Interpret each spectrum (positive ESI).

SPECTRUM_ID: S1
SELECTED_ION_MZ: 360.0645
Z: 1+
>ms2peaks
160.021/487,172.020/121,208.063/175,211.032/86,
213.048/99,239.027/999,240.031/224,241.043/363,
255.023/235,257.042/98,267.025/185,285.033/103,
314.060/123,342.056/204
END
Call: Likely formula C16H13N3O5S ([M+H]+, ion C16H14N3O5S+). Class: Carboxylic acids and derivatives. RT = 777 s.
Possible structures for C16H13N3O5S [M+H]+ (probability): Indolokine A8, O=C(O)CNC(=O)C1=NC(C(=O)O)=C(c2c[nH]c3ccccc23)SC1 0.49; not listed 0.51
Peak assignments: 342.056 = C16H12N3O4S+ (H2O lost); 314.060 = C15H12N3O3S+ (CH2O2 lost); 285.033 = C14H9N2O3S+ (C2H5NO2 lost); 257.042 = C14H9O5+; 255.023 = C13H7N2O2S+; 241.043 = C13H9N2OS+; 239.027 = C13H7N2OS+; 211.032 = C12H7N2S+; 160.021 = C9H6NS+

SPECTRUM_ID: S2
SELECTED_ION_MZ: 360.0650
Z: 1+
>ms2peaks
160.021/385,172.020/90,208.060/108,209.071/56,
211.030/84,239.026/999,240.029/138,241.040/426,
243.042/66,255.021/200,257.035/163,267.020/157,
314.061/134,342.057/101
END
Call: Likely formula C16H13N3O5S ([M+H]+, ion C16H14N3O5S+). Class: Carboxylic acids and derivatives. RT = 775 s.
Possible structures for C16H13N3O5S [M+H]+ (probability): Indolokine A8, O=C(O)CNC(=O)C1=NC(C(=O)O)=C(c2c[nH]c3ccccc23)SC1 0.49; not listed 0.51
Peak assignments: 342.057 = C16H12N3O4S+ (H2O lost); 314.061 = C15H12N3O3S+ (CH2O2 lost); 239.026 = C13H7N2OS+; 209.071 = C13H9N2O+; 208.060 = C10H10NO4+; 160.021 = C9H6NS+

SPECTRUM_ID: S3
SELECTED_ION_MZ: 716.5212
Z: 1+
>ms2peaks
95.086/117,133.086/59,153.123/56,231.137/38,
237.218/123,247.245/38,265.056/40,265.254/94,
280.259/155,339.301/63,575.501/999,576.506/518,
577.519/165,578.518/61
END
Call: phosphatidylethanolamine; PE 34:2; C39H74NO8P; [M+H]+. RT = 741 s.
Peak assignments: 578.518 = C36H68NO4+; 577.519 = C37H69O4+; 575.501 = C37H67O4+; 339.301 = C25H39+; 265.254 = C18H33O+; 95.086 = C7H11+

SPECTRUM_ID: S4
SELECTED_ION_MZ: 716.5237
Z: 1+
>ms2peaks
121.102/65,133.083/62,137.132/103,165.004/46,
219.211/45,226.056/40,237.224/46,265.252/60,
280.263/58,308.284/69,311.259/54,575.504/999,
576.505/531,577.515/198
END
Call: Level 3: PE 34:2 | C39H74NO8P | [M+H]+. RT = 743 s.
Peak assignments: 575.504 = C37H67O4+; 311.259 = C19H35O3+; 280.263 = C18H34NO+; 265.252 = C18H33O+; 219.211 = C16H27+; 137.132 = C10H17+; 121.102 = C9H13+

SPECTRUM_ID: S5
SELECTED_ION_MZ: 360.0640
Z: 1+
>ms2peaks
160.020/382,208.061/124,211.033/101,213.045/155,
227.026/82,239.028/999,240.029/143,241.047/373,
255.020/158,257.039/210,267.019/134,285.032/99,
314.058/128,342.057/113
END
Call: Likely formula C16H13N3O5S ([M+H]+, ion C16H14N3O5S+). Class: Carboxylic acids and derivatives. RT = 762 s.
Possible structures for C16H13N3O5S [M+H]+ (probability): Indolokine A8, O=C(O)CNC(=O)C1=NC(C(=O)O)=C(c2c[nH]c3ccccc23)SC1 0.49; not listed 0.51
Peak assignments: 342.057 = C16H12N3O4S+ (H2O lost); 314.058 = C15H12N3O3S+ (CH2O2 lost); 285.032 = C14H9N2O3S+ (C2H5NO2 lost); 257.039 = C13H9N2O2S+; 241.047 = C14H9O4+; 239.028 = C13H7N2OS+; 208.061 = C10H10NO4+; 160.020 = C9H6NS+

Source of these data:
Source given for the study: Colostethus panamansis
Instrument: maXis
Extract: ethyl acetate
Medium: R2A broth
Setting: dorsal skin
Title: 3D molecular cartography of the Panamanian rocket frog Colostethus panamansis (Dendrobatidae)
Keywords: Colostethus panamansis, 3D molecular cartography, skin-associated bacteria
Repository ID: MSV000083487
